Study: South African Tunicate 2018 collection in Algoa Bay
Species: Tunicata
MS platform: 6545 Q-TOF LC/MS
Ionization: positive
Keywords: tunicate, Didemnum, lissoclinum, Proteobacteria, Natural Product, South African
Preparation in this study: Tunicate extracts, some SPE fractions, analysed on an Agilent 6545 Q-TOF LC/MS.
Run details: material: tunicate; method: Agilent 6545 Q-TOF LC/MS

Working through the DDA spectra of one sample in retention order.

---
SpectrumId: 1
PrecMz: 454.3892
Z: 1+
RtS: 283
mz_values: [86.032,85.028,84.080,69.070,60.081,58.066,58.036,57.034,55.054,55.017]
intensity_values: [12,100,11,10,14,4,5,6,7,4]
annotation: [null,"C4H5O2+","C5H10N+","C5H9+","C3H10N+",null,null,"C3H5O+","C4H7+",null]
-> Ion formula C27H52NO4+; adduct and structure open.

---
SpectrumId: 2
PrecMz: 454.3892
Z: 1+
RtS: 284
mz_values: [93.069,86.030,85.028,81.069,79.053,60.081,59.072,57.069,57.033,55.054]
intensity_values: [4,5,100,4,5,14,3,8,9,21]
annotation: [null,null,"C4H5O2+","C6H9+","C6H7+","C3H10N+",null,"C4H9+","C3H5O+","C4H7+"]
-> Ion formula C27H52NO4+; adduct and structure open. Class: Fatty Acyls.

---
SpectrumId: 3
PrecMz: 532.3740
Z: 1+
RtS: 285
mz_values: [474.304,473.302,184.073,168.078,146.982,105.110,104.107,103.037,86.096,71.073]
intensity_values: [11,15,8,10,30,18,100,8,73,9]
annotation: [null,"C23H47NaO6P+ (loss of C3H9N)",null,null,"C2H5NaO4P+",null,"C5H14NO+",null,"C5H12N+",null]
-> Tentative: LPC O-18:0 (C26H56NO6P, [M+Na]+).

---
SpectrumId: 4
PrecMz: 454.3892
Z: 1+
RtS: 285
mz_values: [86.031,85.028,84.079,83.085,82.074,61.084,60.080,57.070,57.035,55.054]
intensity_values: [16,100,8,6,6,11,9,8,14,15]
annotation: [null,"C4H5O2+",null,"C6H11+",null,null,null,"C4H9+",null,"C4H7+"]
-> Ion formula C27H52NO4+; adduct and structure open.

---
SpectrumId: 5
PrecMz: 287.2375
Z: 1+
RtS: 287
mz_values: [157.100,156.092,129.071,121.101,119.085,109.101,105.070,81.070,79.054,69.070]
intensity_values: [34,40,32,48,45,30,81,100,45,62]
annotation: ["C12H13+","C12H12+•","C10H9+","C9H13+","C9H11+","C8H13+","C8H9+","C6H9+","C6H7+","C5H9+"]
-> Ion formula C20H31O+; adduct and structure open.

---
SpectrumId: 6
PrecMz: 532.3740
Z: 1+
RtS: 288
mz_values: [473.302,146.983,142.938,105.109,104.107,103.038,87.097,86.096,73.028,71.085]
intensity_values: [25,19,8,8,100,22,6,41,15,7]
annotation: ["C23H47NaO6P+ (loss of C3H9N)","C2H5NaO4P+",null,null,"C5H14NO+",null,null,"C5H12N+",null,null]
-> Level 3: C26H56NO6P | [M+Na]+ | LPC O-18:0 or isomer.

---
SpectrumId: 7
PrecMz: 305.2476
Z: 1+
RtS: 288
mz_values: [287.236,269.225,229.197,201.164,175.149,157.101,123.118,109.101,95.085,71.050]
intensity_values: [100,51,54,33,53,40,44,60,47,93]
annotation: ["C20H31O+ (loss of H2O)","C20H29+ (loss of 2 H2O)",null,"C15H21+","C13H19+","C12H13+","C9H15+","C8H13+","C7H11+","C4H7O+"]
-> Ion formula C20H33O2+; adduct and structure open.
Structure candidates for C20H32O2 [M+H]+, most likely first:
0.12 Drostanolone, CC1CC2(C)C(CCC3C4CCC(O)C4(C)CCC32)CC1=O
0.03 mestanolone, CC12CCC(=O)CC1CCC1C2CCC2(C)C1CCC2(C)O
0.85 none of these

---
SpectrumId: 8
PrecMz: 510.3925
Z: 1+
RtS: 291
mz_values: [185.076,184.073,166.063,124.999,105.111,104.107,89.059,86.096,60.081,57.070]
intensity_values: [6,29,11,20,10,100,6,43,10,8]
annotation: [null,null,null,"C2H6O4P+",null,"C5H14NO+",null,"C5H12N+","C3H10N+","C4H9+"]
-> Lipid LPC O-18:0 (C26H56NO6P, [M+H]+), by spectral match.

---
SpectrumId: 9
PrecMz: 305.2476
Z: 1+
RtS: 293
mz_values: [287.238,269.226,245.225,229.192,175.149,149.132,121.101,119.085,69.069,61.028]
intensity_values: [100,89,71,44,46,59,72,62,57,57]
annotation: ["C20H31O+ (loss of H2O)","C20H29+ (loss of 2 H2O)","C18H29+ (loss of C2H4O2)",null,"C13H19+","C11H17+","C9H13+","C9H11+","C5H9+","C2H5O2+"]
-> Ion formula C20H33O2+; adduct and structure open.

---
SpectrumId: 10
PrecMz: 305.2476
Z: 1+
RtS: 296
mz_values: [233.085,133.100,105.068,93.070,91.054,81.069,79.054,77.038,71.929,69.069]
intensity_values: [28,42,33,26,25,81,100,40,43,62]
annotation: [null,"C10H13+",null,"C7H9+","C7H7+","C6H9+","C6H7+","C6H5+",null,null]
-> Ion formula C20H33O2+; adduct and structure open.

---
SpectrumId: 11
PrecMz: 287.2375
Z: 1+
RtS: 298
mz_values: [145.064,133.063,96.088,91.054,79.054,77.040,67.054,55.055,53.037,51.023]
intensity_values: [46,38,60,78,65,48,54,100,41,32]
annotation: ["C10H9O+",null,null,"C7H7+","C6H7+",null,"C5H7+","C4H7+",null,"C4H3+"]
-> Ion formula C20H31O+; adduct and structure open.

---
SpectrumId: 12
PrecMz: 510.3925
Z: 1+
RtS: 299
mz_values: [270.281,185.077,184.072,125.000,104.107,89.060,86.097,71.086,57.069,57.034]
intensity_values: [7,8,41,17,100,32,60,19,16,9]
annotation: [null,null,null,"C2H6O4P+","C5H14NO+",null,"C5H12N+","C5H11+","C4H9+",null]
-> C26H56NO6P, [M+H]+: LPC O-18:0 or an isomer (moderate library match).

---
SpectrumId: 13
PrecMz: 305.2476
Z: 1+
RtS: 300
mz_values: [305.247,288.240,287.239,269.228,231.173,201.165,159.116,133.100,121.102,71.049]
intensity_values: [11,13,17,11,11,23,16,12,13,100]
annotation: ["precursor",null,null,null,"C16H23O+ (loss of C4H10O)","C15H21+","C12H15+",null,"C9H13+","C4H7O+"]
-> Ion formula C20H33O2+; adduct and structure open.
Structure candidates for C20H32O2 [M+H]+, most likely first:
0.07 Methandriol, CC12CCC(O)CC1=CCC1C2CCC2(C)C1CCC2(C)O
0.04 C=C1CCC=C(C)CC(O)C(C(C)C)=CC2C1CCC2(C)O
0.89 none of these

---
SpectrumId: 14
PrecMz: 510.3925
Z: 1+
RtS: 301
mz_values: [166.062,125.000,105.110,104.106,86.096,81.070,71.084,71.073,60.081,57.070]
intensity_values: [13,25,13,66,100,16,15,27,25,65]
annotation: ["C5H13NO3P+","C2H6O4P+",null,"C5H14NO+","C5H12N+","C6H9+",null,null,"C3H10N+","C4H9+"]
-> Ion formula probably C26H57NO6P+. Class: Glycerophospholipids.

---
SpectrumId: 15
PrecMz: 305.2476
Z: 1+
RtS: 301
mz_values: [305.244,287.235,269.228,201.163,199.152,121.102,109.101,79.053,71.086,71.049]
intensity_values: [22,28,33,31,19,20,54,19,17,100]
annotation: ["precursor","C20H31O+ (loss of H2O)","C20H29+ (loss of 2 H2O)","C15H21+",null,null,"C8H13+","C6H7+","C5H11+","C4H7O+"]
-> Precursor ion composition C20H33O2+; no structure assigned.

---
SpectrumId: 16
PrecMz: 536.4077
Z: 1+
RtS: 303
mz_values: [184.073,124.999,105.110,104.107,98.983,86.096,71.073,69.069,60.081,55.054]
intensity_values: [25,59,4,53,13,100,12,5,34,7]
annotation: [null,"C2H6O4P+",null,"C5H14NO+",null,"C5H12N+",null,"C5H9+","C3H10N+","C4H7+"]
-> Likely formula C28H58NO6P ([M+H]+, ion C28H59NO6P+).
Structure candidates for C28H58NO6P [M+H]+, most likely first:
0.06 CCCCCCCCCCCCCCCCCCOCC(CP(=O)([O-])OCC[N+](C)(C)C)OC(C)=O
0.05 CCCCCCCCCCCCC=CCCCCCOCC(COP(=O)([O-])OCC[N+](C)(C)C)OC
0.89 none of these

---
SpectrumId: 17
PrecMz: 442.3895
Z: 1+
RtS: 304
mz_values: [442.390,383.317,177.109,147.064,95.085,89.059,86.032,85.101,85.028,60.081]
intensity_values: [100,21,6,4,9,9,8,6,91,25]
annotation: ["precursor","C23H43O4+ (loss of C3H9N)",null,"C6H11O4+","C7H11+",null,null,"C6H13+","C4H5O2+","C3H10N+"]
-> Fragments are those of a acylcarnitine. Mass fits CAR 19:0, C26H51NO4, as [M+H]+. Branching and the place of the chain on the backbone are not determined.

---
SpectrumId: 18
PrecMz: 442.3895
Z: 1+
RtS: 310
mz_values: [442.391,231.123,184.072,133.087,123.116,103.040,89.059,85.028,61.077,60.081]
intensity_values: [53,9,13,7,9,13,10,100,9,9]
annotation: ["precursor",null,null,null,"C9H15+","C4H7O3+",null,"C4H5O2+",null,"C3H10N+"]
-> [M+H]+ of CAR 19:0, C26H51NO4 (rule-based lipid annotation).

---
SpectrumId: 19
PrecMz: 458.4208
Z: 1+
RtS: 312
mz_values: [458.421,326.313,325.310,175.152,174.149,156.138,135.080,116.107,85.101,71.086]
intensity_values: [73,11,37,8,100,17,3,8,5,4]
annotation: ["precursor",null,"C21H41O2+",null,"C9H20NO2+","C9H18NO+",null,"C6H14NO+","C6H13+",null]
-> Likely formula C27H55NO4 ([M+H]+, ion C27H56NO4+). Class: Fatty Acyls.
Structure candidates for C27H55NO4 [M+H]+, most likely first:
0.10 CCCCCCCCCCCCCCCCCC(=O)OC(C)CN(CC(C)O)CC(C)O (in silico)
0.90 none of these

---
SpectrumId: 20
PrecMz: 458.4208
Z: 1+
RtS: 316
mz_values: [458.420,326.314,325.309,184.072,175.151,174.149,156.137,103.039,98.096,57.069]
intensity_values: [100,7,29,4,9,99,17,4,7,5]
annotation: ["precursor",null,"C21H41O2+",null,null,"C9H20NO2+",null,null,"C6H12N+","C4H9+"]
-> Likely formula C27H55NO4 ([M+H]+, ion C27H56NO4+). Class: Fatty Acyls.
Structure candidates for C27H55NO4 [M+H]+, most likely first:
0.10 CCCCCCCCCCCCCCCCCC(=O)OC(C)CN(CC(C)O)CC(C)O (in silico)
0.90 none of these
